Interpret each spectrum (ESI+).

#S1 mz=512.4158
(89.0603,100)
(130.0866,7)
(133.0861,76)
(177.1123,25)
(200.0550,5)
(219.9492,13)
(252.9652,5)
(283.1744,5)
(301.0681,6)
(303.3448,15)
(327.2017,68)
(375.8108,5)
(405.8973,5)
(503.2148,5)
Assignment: Likely formula C26H54O8 ([M+NH4]+, ion C26H58NO8+). Likely class: Organooxygen compounds. Observed at 12.6 min.
Fragment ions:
m/z 89.0603 C4H9O2+
m/z 133.0861 C6H13O3+
m/z 177.1123 C8H17O4+
m/z 327.2017 C14H31O8+
Structure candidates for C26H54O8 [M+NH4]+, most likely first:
Dodecylheptaglycol, CCCCCCCCCCCCOCCOCCOCCOCCOCCOCCOCCO (0.30)
CCCCCCCCCCC(C)OCCOCCOCCOCCOCCOCCOCCO (in silico) (0.05)
other (0.65)

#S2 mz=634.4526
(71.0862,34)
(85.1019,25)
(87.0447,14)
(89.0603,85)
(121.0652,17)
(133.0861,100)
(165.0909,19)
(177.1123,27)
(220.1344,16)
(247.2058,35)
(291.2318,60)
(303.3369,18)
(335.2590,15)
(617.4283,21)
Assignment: Ion formula C33H64NO10+; adduct and structure open. Observed at 12.5 min.
Fragment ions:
m/z 71.0862 C5H11+
m/z 85.1019 C6H13+
m/z 87.0447 C4H7O2+
m/z 89.0603 C4H9O2+
m/z 121.0652 C8H9O+
m/z 133.0861 C6H13O3+
m/z 165.0909 C10H13O2+
m/z 177.1123 C8H17O4+
m/z 220.1344 C13H18NO2+
m/z 247.2058 C17H27O+
m/z 291.2318 C19H31O2+
m/z 335.2590 C21H35O3+
m/z 617.4283 C33H61O10+ (NH3 lost)

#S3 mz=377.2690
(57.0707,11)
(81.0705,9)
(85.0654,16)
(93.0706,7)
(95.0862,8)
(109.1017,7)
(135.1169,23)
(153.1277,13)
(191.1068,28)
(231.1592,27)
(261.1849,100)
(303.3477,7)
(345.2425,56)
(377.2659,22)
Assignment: Ion formula C23H37O4+; adduct and structure open. Observed at 14.0 min.
Fragment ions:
m/z 57.0707 C4H9+
m/z 81.0705 C6H9+
m/z 85.0654 C5H9O+
m/z 93.0706 C7H9+
m/z 95.0862 C7H11+
m/z 109.1017 C8H13+
m/z 135.1169 C10H15+
m/z 153.1277 C10H17O+
m/z 191.1068 C12H15O2+
m/z 231.1592 C12H23O4+
m/z 261.1849 C17H25O2+
m/z 345.2425 C22H33O3+ (CH4O lost)
m/z 377.2659 C23H37O4+ precursor

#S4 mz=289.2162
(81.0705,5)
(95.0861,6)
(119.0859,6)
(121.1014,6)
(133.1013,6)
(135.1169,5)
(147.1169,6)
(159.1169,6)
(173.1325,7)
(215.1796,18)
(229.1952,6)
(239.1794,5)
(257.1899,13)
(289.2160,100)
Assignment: Ion formula C19H29O2+; adduct and structure open. Observed at 13.2 min.
Fragment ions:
m/z 81.0705 C6H9+
m/z 95.0861 C7H11+
m/z 119.0859 C9H11+
m/z 121.1014 C9H13+
m/z 133.1013 C10H13+
m/z 135.1169 C10H15+
m/z 147.1169 C11H15+
m/z 159.1169 C12H15+
m/z 173.1325 C13H17+
m/z 215.1796 C16H23+ (C3H6O2 lost)
m/z 229.1952 C17H25+ (C2H4O2 lost)
m/z 239.1794 C18H23+ (CH6O2 lost)
m/z 257.1899 C18H25O+ (CH4O lost)
m/z 289.2160 C19H29O2+ precursor

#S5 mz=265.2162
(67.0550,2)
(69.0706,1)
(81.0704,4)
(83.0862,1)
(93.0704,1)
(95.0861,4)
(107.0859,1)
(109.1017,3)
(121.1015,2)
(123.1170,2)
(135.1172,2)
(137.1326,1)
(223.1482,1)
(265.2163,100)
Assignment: Ion formula C17H29O2+; adduct and structure open. Observed at 13.3 min.
Fragment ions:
m/z 67.0550 C5H7+
m/z 69.0706 C5H9+
m/z 81.0704 C6H9+
m/z 83.0862 C6H11+
m/z 93.0704 C7H9+
m/z 95.0861 C7H11+
m/z 107.0859 C8H11+
m/z 109.1017 C8H13+
m/z 121.1015 C9H13+
m/z 123.1170 C9H15+
m/z 135.1172 C10H15+
m/z 137.1326 C10H17+
m/z 265.2163 C17H29O2+ precursor

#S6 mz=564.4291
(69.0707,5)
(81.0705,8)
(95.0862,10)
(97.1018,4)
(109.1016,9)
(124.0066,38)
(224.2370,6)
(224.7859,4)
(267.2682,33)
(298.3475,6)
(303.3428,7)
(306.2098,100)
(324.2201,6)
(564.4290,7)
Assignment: Likely formula C30H61NO6S ([M+H]+, ion C30H62NO6S+). Likely class: Fatty Acyls. Observed at 14.3 min.
Fragment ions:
m/z 69.0707 C5H9+
m/z 81.0705 C6H9+
m/z 95.0862 C7H11+
m/z 97.1018 C7H13+
m/z 109.1016 C8H13+
m/z 124.0066 C2H6NO3S+
m/z 267.2682 C18H35O+
m/z 298.3475 C20H44N+
m/z 306.2098 C15H32NO3S+
m/z 564.4290 C30H62NO6S+ precursor
Structure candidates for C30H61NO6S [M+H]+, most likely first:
CCCCCCCCCCCCCC(O)C(=O)NC(CS(=O)(=O)O)C(O)CCCCCCCCCCCC (0.13)
other (0.87)

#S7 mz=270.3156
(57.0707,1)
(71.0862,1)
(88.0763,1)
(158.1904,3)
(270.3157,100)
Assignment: Ion formula C18H40N+; adduct and structure open. Likely class: Organonitrogen compounds. Observed at 12.8 min.
Fragment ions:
m/z 57.0707 C4H9+
m/z 71.0862 C5H11+
m/z 158.1904 C10H24N+
m/z 270.3157 C18H40N+ precursor

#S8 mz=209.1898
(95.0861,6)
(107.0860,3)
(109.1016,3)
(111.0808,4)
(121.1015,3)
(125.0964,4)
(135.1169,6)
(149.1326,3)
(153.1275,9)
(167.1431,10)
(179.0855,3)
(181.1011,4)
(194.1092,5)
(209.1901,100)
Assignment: Ion formula C14H25O+; adduct and structure open. Observed at 12.9 min.
Fragment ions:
m/z 95.0861 C7H11+
m/z 107.0860 C8H11+
m/z 109.1016 C8H13+
m/z 111.0808 C7H11O+ (C7H14 lost)
m/z 121.1015 C9H13+ (C5H12O lost)
m/z 125.0964 C8H13O+ (C6H12 lost)
m/z 135.1169 C10H15+ (C4H10O lost)
m/z 149.1326 C11H17+ (C3H8O lost)
m/z 153.1275 C10H17O+ (C4H8 lost)
m/z 167.1431 C11H19O+ (C3H6 lost)
m/z 209.1901 C14H25O+ precursor

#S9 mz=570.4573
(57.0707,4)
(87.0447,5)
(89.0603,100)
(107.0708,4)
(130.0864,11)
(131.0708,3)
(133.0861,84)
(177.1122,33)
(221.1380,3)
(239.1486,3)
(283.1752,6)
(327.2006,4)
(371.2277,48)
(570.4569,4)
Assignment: Likely formula C29H60O9 ([M+NH4]+, ion C29H64NO9+). Likely class: Organooxygen compounds. Observed at 13.0 min.
Fragment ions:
m/z 87.0447 C4H7O2+
m/z 89.0603 C4H9O2+
m/z 107.0708 C4H11O3+
m/z 133.0861 C6H13O3+
m/z 177.1122 C8H17O4+
m/z 283.1752 C12H27O7+
m/z 371.2277 C16H35O9+
m/z 570.4569 C29H64NO9+ precursor
Structure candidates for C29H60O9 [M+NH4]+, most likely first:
CCCCCCCCCCCC(C)OCCOCCOCCOCCOCCOCCOCCOCCO (0.26)
CCCCCCCCCCCCCOCCOCCOCCOCCOCCOCCOCCOCCO (0.14)
CCCCCCCCCCC(CC)OCCOCCOCCOCCOCCOCCOCCOCCO (in silico) (0.04)
CCCCCCC(CCCCCC)OCCOCCOCCOCCOCCOCCOCCOCCO (in silico) (0.03)
other (0.53)

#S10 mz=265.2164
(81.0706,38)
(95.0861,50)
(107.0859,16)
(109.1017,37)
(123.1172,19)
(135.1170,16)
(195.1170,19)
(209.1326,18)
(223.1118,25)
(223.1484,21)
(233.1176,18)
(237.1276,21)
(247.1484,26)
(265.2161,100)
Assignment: Ion formula C17H29O2+; adduct and structure open. Observed at 12.3 min.
Fragment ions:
m/z 81.0706 C6H9+
m/z 95.0861 C7H11+
m/z 107.0859 C8H11+
m/z 109.1017 C8H13+
m/z 123.1172 C9H15+
m/z 135.1170 C10H15+
m/z 265.2161 C17H29O2+ precursor

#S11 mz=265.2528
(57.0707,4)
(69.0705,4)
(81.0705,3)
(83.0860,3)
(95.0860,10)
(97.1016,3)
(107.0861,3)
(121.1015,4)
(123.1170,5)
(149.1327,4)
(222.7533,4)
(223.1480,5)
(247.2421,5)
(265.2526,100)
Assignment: Ion formula C18H33O+; adduct and structure open. Observed at 14.3 min.
Fragment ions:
m/z 57.0707 C4H9+
m/z 69.0705 C5H9+
m/z 81.0705 C6H9+
m/z 83.0860 C6H11+
m/z 95.0860 C7H11+
m/z 97.1016 C7H13+
m/z 107.0861 C8H11+
m/z 121.1015 C9H13+
m/z 123.1170 C9H15+
m/z 149.1327 C11H17+
m/z 247.2421 C18H31+ (H2O lost)
m/z 265.2526 C18H33O+ precursor

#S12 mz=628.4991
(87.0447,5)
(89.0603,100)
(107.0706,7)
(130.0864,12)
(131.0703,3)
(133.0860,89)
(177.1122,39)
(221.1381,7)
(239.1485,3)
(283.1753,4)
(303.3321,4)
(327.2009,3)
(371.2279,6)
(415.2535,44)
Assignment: Likely formula C32H66O10 ([M+NH4]+, ion C32H70NO10+). Likely class: Organooxygen compounds. Observed at 13.4 min.
Fragment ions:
m/z 87.0447 C4H7O2+
m/z 89.0603 C4H9O2+
m/z 107.0706 C4H11O3+
m/z 133.0860 C6H13O3+
m/z 177.1122 C8H17O4+
m/z 371.2279 C16H35O9+
Structure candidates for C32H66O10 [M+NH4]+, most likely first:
CCCCCCCCCCCCCCOCCOCCOCCOCCOCCOCCOCCOCCOCCO (0.50)
other (0.50)

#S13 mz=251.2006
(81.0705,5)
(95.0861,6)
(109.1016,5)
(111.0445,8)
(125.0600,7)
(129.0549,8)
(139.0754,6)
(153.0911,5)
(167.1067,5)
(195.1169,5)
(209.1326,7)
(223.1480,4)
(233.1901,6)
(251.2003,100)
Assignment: Ion formula C16H27O2+; adduct and structure open. Observed at 12.6 min.
Fragment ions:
m/z 81.0705 C6H9+
m/z 95.0861 C7H11+
m/z 109.1016 C8H13+
m/z 111.0445 C6H7O2+
m/z 125.0600 C7H9O2+
m/z 139.0754 C8H11O2+
m/z 153.0911 C9H13O2+ (C7H14 lost)
m/z 167.1067 C10H15O2+ (C6H12 lost)
m/z 233.1901 C16H25O+ (H2O lost)
m/z 251.2003 C16H27O2+ precursor

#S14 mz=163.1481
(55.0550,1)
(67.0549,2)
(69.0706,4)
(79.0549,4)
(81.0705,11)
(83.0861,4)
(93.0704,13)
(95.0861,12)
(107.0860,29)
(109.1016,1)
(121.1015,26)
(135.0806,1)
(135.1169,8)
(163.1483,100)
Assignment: Ion formula C12H19+; adduct and structure open. Observed at 12.5 min.
Fragment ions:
m/z 67.0549 C5H7+ (C7H12 lost)
m/z 69.0706 C5H9+ (C7H10 lost)
m/z 79.0549 C6H7+ (C6H12 lost)
m/z 81.0705 C6H9+ (C6H10 lost)
m/z 83.0861 C6H11+ (C6H8 lost)
m/z 93.0704 C7H9+ (C5H10 lost)
m/z 95.0861 C7H11+ (C5H8 lost)
m/z 107.0860 C8H11+ (C4H8 lost)
m/z 121.1015 C9H13+ (C3H6 lost)
m/z 135.1169 C10H15+ (C2H4 lost)
m/z 163.1483 C12H19+ precursor

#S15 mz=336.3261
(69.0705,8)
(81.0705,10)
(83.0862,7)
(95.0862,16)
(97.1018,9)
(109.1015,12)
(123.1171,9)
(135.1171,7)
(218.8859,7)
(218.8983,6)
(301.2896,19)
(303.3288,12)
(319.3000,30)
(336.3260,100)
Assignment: Ion formula C22H42NO+; adduct and structure open. Observed at 14.6 min.
Fragment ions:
m/z 69.0705 C5H9+
m/z 81.0705 C6H9+
m/z 83.0862 C6H11+
m/z 95.0862 C7H11+
m/z 97.1018 C7H13+
m/z 109.1015 C8H13+
m/z 123.1171 C9H15+
m/z 135.1171 C10H15+
m/z 301.2896 C22H37+ (H2O + NH3 lost)
m/z 319.3000 C22H39O+ (NH3 lost)
m/z 336.3260 C22H42NO+ precursor

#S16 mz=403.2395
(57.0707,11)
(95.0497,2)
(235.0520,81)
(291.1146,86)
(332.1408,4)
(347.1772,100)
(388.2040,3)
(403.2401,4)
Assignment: Likely formula C24H35O3P ([M+H]+, ion C24H36O3P+). Likely class: Benzene and substituted derivatives. Observed at 14.8 min.
Fragment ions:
m/z 57.0707 C4H9+
m/z 235.0520 C12H12O3P+
m/z 291.1146 C16H20O3P+
m/z 347.1772 C20H28O3P+ (C4H8 lost)
m/z 403.2401 C24H36O3P+ precursor
Structure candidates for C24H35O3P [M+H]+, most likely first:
CC(C)(C)c1ccc(OP(O)Oc2ccc(C(C)(C)C)cc2C(C)(C)C)cc1 (0.12)
CC(C)(C)c1ccc(OP(O)Oc2ccccc2C(C)(C)C)c(C(C)(C)C)c1 (0.09)
CCCCOP(Oc1ccc(C(C)(C)C)cc1)Oc1ccc(C(C)(C)C)cc1 (in silico) (0.04)
other (0.75)

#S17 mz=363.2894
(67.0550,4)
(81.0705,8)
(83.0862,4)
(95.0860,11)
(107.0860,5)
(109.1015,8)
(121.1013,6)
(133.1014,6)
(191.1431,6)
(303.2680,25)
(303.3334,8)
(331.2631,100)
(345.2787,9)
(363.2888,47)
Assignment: Ion formula C23H39O3+; adduct and structure open. Observed at 13.7 min.
Fragment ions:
m/z 67.0550 C5H7+
m/z 81.0705 C6H9+
m/z 83.0862 C6H11+
m/z 95.0860 C7H11+
m/z 107.0860 C8H11+
m/z 109.1015 C8H13+
m/z 121.1013 C9H13+
m/z 133.1014 C10H13+
m/z 191.1431 C13H19O+
m/z 331.2631 C22H35O2+ (CH4O lost)
m/z 345.2787 C23H37O2+ (H2O lost)
m/z 363.2888 C23H39O3+ precursor

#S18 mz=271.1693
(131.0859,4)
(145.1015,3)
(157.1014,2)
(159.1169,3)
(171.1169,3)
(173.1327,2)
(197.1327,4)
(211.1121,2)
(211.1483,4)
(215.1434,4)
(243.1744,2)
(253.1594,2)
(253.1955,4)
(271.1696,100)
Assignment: Ion formula C18H23O2+; adduct and structure open. Observed at 12.7 min.
Fragment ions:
m/z 131.0859 C10H11+
m/z 145.1015 C11H13+
m/z 157.1014 C12H13+
m/z 159.1169 C12H15+
m/z 171.1169 C13H15+
m/z 173.1327 C13H17+ (C5H6O2 lost)
m/z 197.1327 C15H17+ (C3H6O2 lost)
m/z 211.1121 C15H15O+ (C3H8O lost)
m/z 211.1483 C16H19+ (C2H4O2 lost)
m/z 215.1434 C15H19O+ (C3H4O lost)
m/z 243.1744 C17H23O+ (CO lost)
m/z 253.1594 C18H21O+ (H2O lost)
m/z 271.1696 C18H23O2+ precursor

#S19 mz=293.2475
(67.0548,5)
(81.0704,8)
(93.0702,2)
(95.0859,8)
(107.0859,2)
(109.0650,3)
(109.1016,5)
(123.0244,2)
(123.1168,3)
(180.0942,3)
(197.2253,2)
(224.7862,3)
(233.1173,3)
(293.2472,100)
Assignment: Ion formula C19H33O2+; adduct and structure open. Observed at 13.9 min.
Fragment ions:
m/z 67.0548 C5H7+
m/z 81.0704 C6H9+
m/z 93.0702 C7H9+
m/z 95.0859 C7H11+
m/z 107.0859 C8H11+
m/z 109.0650 C7H9O+
m/z 109.1016 C8H13+
m/z 123.1168 C9H15+
m/z 293.2472 C19H33O2+ precursor

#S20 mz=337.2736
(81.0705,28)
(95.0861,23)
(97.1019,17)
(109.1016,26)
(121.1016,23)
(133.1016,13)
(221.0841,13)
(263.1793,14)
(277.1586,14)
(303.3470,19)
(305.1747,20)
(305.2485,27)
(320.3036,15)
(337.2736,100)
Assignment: Ion formula C21H37O3+; adduct and structure open. Observed at 13.4 min.
Fragment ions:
m/z 81.0705 C6H9+
m/z 95.0861 C7H11+
m/z 97.1019 C7H13+
m/z 109.1016 C8H13+
m/z 121.1016 C9H13+
m/z 133.1016 C10H13+
m/z 305.2485 C20H33O2+ (CH4O lost)
m/z 337.2736 C21H37O3+ precursor

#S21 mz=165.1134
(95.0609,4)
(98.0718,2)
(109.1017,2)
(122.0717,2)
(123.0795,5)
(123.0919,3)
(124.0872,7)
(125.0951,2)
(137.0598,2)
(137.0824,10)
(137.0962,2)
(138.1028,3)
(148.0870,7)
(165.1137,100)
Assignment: Ion formula C8H13N4+; adduct and structure open. Observed at 14.7 min.
Fragment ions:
m/z 95.0609 C5H7N2+ (C3H6N2 lost)
m/z 98.0718 C4H8N3+ (C4H5N lost)
m/z 122.0717 C6H8N3+ (C2H5N lost)
m/z 123.0795 C6H9N3+•
m/z 123.0919 C7H11N2+ (CH2N2 lost)
m/z 124.0872 C6H10N3+ (C2H3N lost)
m/z 137.0824 C6H9N4+ (C2H4 lost)
m/z 137.0962 C7H11N3+•
m/z 138.1028 C7H12N3+ (HCN lost)
m/z 148.0870 C8H10N3+ (NH3 lost)
m/z 165.1137 C8H13N4+ precursor

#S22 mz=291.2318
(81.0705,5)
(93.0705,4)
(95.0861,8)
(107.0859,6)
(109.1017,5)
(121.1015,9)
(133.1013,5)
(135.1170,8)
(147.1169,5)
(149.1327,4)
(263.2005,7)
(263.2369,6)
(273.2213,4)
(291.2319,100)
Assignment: Ion formula C19H31O2+; adduct and structure open. Observed at 13.0 min.
Fragment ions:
m/z 81.0705 C6H9+
m/z 93.0705 C7H9+
m/z 95.0861 C7H11+
m/z 107.0859 C8H11+
m/z 109.1017 C8H13+
m/z 121.1015 C9H13+
m/z 133.1013 C10H13+
m/z 135.1170 C10H15+
m/z 147.1169 C11H15+
m/z 149.1327 C11H17+
m/z 263.2005 C17H27O2+ (C2H4 lost)
m/z 263.2369 C18H31O+ (CO lost)
m/z 273.2213 C19H29O+ (H2O lost)
m/z 291.2319 C19H31O2+ precursor

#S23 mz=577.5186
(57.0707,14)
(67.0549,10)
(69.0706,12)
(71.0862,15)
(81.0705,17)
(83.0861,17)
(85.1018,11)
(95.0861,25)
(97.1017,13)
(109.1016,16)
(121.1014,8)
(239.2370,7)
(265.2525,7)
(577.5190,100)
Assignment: Ion formula probably C37H69O4+. Observed at 15.1 min.
Fragment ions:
m/z 57.0707 C4H9+
m/z 67.0549 C5H7+
m/z 69.0706 C5H9+
m/z 71.0862 C5H11+
m/z 81.0705 C6H9+
m/z 83.0861 C6H11+
m/z 85.1018 C6H13+
m/z 95.0861 C7H11+
m/z 97.1017 C7H13+
m/z 109.1016 C8H13+
m/z 121.1014 C9H13+
m/z 239.2370 C16H31O+
m/z 265.2525 C18H33O+
m/z 577.5190 C37H69O4+ precursor

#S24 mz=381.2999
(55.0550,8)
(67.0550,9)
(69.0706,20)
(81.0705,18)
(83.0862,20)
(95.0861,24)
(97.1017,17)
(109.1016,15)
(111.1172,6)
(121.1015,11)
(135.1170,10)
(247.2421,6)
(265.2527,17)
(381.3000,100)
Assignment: Ion formula C23H41O4+; adduct and structure open. Likely class: Glycerolipids. Observed at 13.8 min.
Fragment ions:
m/z 55.0550 C4H7+
m/z 67.0550 C5H7+
m/z 69.0706 C5H9+
m/z 81.0705 C6H9+
m/z 83.0862 C6H11+
m/z 95.0861 C7H11+
m/z 97.1017 C7H13+
m/z 109.1016 C8H13+
m/z 111.1172 C8H15+
m/z 121.1015 C9H13+
m/z 135.1170 C10H15+
m/z 247.2421 C18H31+
m/z 265.2527 C18H33O+
m/z 381.3000 C23H41O4+ precursor

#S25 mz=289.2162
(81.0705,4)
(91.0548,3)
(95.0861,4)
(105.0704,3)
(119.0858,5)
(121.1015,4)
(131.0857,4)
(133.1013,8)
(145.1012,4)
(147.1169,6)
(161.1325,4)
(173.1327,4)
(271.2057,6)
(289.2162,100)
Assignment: Ion formula C19H29O2+; adduct and structure open. Observed at 12.8 min.
Fragment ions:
m/z 81.0705 C6H9+
m/z 91.0548 C7H7+
m/z 95.0861 C7H11+
m/z 105.0704 C8H9+
m/z 119.0858 C9H11+
m/z 121.1015 C9H13+
m/z 131.0857 C10H11+
m/z 133.1013 C10H13+
m/z 145.1012 C11H13+
m/z 147.1169 C11H15+
m/z 161.1325 C12H17+
m/z 173.1327 C13H17+
m/z 271.2057 C19H27O+ (H2O lost)
m/z 289.2162 C19H29O2+ precursor

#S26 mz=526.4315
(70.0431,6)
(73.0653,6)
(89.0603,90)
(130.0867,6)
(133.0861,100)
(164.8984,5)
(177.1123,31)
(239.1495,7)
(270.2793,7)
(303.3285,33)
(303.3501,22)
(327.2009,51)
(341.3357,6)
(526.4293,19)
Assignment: Likely formula C27H56O8 ([M+NH4]+, ion C27H60NO8+). Likely class: Organooxygen compounds. Observed at 13.2 min.
Fragment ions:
m/z 73.0653 C4H9O+
m/z 239.1495 C10H23O6+
m/z 270.2793 C17H36NO+
m/z 526.4293 C27H60NO8+ precursor
Structure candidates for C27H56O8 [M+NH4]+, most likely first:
CCCCCCCCCCCCCOCCOCCOCCOCCOCCOCCOCCO (0.19)
CCCCCCCCCCCC(C)OCCOCCOCCOCCOCCOCCOCCO (in silico) (0.10)
other (0.71)

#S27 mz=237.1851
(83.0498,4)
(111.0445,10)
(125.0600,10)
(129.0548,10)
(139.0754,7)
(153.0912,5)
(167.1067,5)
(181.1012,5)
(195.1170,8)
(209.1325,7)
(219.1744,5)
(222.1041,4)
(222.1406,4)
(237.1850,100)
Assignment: Ion formula C15H25O2+; adduct and structure open. Observed at 12.3 min.
Fragment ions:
m/z 83.0498 C5H7O+
m/z 111.0445 C6H7O2+
m/z 125.0600 C7H9O2+
m/z 139.0754 C8H11O2+ (C7H14 lost)
m/z 153.0912 C9H13O2+ (C6H12 lost)
m/z 167.1067 C10H15O2+ (C5H10 lost)
m/z 219.1744 C15H23O+ (H2O lost)
m/z 237.1850 C15H25O2+ precursor

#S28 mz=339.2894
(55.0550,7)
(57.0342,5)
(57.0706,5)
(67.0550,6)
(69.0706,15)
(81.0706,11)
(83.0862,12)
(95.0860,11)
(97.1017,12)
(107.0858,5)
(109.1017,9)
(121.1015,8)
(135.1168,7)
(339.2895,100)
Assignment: Likely formula C21H40O4 ([M+H-H2O]+, ion C21H39O3+). Likely class: Glycerolipids. Observed at 15.0 min.
Fragment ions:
m/z 55.0550 C4H7+
m/z 57.0342 C3H5O+
m/z 57.0706 C4H9+
m/z 67.0550 C5H7+
m/z 69.0706 C5H9+
m/z 81.0706 C6H9+
m/z 83.0862 C6H11+
m/z 95.0860 C7H11+
m/z 97.1017 C7H13+
m/z 107.0858 C8H11+
m/z 109.1017 C8H13+
m/z 121.1015 C9H13+
m/z 135.1168 C10H15+
m/z 339.2895 C21H39O3+ precursor

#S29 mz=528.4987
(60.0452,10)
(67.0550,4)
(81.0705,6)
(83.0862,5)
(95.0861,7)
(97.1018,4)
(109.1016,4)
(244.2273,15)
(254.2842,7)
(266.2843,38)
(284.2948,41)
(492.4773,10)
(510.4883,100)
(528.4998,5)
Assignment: Ion formula C32H66NO4+; adduct and structure open. Likely class: Sphingolipids. Observed at 13.5 min.
Fragment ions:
m/z 60.0452 C2H6NO+
m/z 81.0705 C6H9+
m/z 83.0862 C6H11+
m/z 95.0861 C7H11+
m/z 97.1018 C7H13+
m/z 109.1016 C8H13+
m/z 244.2273 C14H30NO2+
m/z 254.2842 C17H36N+
m/z 266.2843 C18H36N+
m/z 284.2948 C18H38NO+
m/z 510.4883 C32H64NO3+ (H2O lost)
m/z 528.4998 C32H66NO4+ precursor

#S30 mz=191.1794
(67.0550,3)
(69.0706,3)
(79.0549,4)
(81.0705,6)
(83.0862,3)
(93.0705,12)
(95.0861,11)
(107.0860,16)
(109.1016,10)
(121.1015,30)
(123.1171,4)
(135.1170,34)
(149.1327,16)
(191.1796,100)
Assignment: Ion formula C14H23+; adduct and structure open. Observed at 13.1 min.
Fragment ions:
m/z 67.0550 C5H7+
m/z 69.0706 C5H9+
m/z 79.0549 C6H7+
m/z 81.0705 C6H9+
m/z 83.0862 C6H11+
m/z 93.0705 C7H9+ (C7H14 lost)
m/z 95.0861 C7H11+ (C7H12 lost)
m/z 107.0860 C8H11+ (C6H12 lost)
m/z 109.1016 C8H13+ (C6H10 lost)
m/z 121.1015 C9H13+ (C5H10 lost)
m/z 123.1171 C9H15+ (C5H8 lost)
m/z 135.1170 C10H15+ (C4H8 lost)
m/z 149.1327 C11H17+ (C3H6 lost)
m/z 191.1796 C14H23+ precursor

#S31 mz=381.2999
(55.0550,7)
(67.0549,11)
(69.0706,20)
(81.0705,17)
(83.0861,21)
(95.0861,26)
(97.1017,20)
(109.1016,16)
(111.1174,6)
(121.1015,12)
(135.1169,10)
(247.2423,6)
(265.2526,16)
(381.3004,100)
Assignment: Ion formula C23H41O4+; adduct and structure open. Likely class: Glycerolipids. Observed at 13.3 min.
Fragment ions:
m/z 55.0550 C4H7+
m/z 67.0549 C5H7+
m/z 69.0706 C5H9+
m/z 81.0705 C6H9+
m/z 83.0861 C6H11+
m/z 95.0861 C7H11+
m/z 97.1017 C7H13+
m/z 109.1016 C8H13+
m/z 111.1174 C8H15+
m/z 121.1015 C9H13+
m/z 135.1169 C10H15+
m/z 247.2423 C18H31+
m/z 265.2526 C18H33O+
m/z 381.3004 C23H41O4+ precursor

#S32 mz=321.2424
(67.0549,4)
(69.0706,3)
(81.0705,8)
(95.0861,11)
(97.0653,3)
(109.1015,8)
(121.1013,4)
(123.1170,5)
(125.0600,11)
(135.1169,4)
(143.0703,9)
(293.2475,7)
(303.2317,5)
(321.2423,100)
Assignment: Ion formula C20H33O3+; adduct and structure open. Observed at 13.3 min.
Fragment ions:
m/z 67.0549 C5H7+
m/z 69.0706 C5H9+
m/z 81.0705 C6H9+
m/z 95.0861 C7H11+
m/z 97.0653 C6H9O+
m/z 109.1015 C8H13+
m/z 121.1013 C9H13+
m/z 123.1170 C9H15+
m/z 125.0600 C7H9O2+
m/z 135.1169 C10H15+
m/z 143.0703 C7H11O3+
m/z 293.2475 C19H33O2+ (CO lost)
m/z 321.2423 C20H33O3+ precursor

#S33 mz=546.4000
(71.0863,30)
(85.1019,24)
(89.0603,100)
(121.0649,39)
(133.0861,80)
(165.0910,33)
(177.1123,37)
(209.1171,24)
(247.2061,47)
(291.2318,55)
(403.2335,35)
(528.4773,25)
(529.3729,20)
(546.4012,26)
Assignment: Ion formula C29H56NO8+; adduct and structure open. Likely class: Benzene and substituted derivatives. Observed at 12.5 min.
Fragment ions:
m/z 71.0863 C5H11+
m/z 85.1019 C6H13+
m/z 121.0649 C8H9O+
m/z 165.0910 C10H13O2+
m/z 209.1171 C12H17O3+
m/z 247.2061 C17H27O+
m/z 291.2318 C19H31O2+
m/z 403.2335 C20H35O8+
m/z 546.4012 C29H56NO8+ precursor

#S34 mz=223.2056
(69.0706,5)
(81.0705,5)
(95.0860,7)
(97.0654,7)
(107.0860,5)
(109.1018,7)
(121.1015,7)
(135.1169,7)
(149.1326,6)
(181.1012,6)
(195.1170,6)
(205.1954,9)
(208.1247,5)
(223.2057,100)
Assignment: Ion formula C15H27O+; adduct and structure open. Observed at 13.4 min.
Fragment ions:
m/z 69.0706 C5H9+
m/z 81.0705 C6H9+
m/z 95.0860 C7H11+
m/z 97.0654 C6H9O+
m/z 107.0860 C8H11+
m/z 109.1018 C8H13+
m/z 121.1015 C9H13+
m/z 135.1169 C10H15+ (C5H12O lost)
m/z 149.1326 C11H17+ (C4H10O lost)
m/z 205.1954 C15H25+ (H2O lost)
m/z 223.2057 C15H27O+ precursor

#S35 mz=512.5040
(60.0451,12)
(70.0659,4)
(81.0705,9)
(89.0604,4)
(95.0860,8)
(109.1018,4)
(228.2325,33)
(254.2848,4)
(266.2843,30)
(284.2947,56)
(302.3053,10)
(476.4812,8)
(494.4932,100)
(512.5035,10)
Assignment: [M+H]+ of Cer 32:0;O2, C32H65NO3; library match, given at the level the spectrum supports. Only the total of carbons and double bonds is known. Compound class: ceramide. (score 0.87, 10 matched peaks). Observed at 14.2 min.
Fragment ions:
m/z 95.0860 C7H11+
m/z 109.1018 C8H13+
m/z 228.2325 C14H30NO+
m/z 254.2848 C17H36N+
m/z 266.2843 C18H36N+
m/z 284.2947 C18H38NO+
m/z 302.3053 C18H40NO2+
m/z 494.4932 C32H64NO2+ (H2O lost)
m/z 512.5035 C32H66NO3+ precursor

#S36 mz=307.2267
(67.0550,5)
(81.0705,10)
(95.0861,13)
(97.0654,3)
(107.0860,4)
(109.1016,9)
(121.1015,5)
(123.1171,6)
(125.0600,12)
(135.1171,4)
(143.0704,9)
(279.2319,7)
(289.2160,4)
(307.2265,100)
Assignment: Ion formula C19H31O3+; adduct and structure open. Observed at 13.0 min.
Fragment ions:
m/z 67.0550 C5H7+
m/z 81.0705 C6H9+
m/z 95.0861 C7H11+
m/z 97.0654 C6H9O+
m/z 107.0860 C8H11+
m/z 109.1016 C8H13+
m/z 121.1015 C9H13+
m/z 123.1171 C9H15+
m/z 125.0600 C7H9O2+
m/z 135.1171 C10H15+
m/z 143.0704 C7H11O3+
m/z 279.2319 C18H31O2+ (CO lost)
m/z 307.2265 C19H31O3+ precursor

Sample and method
Listed for the study as a whole: Synechococcus, environmental samples
Instrument: Orbitrap QExactive HF
Preparation in this study: Solid-phase extracted DOM and algal extracts, reversed-phase LC, Orbitrap Q Exactive HF, positive mode MS2.
Material: marine DOM
Data set: DOM Interlab-LCMS 2021 - lab15
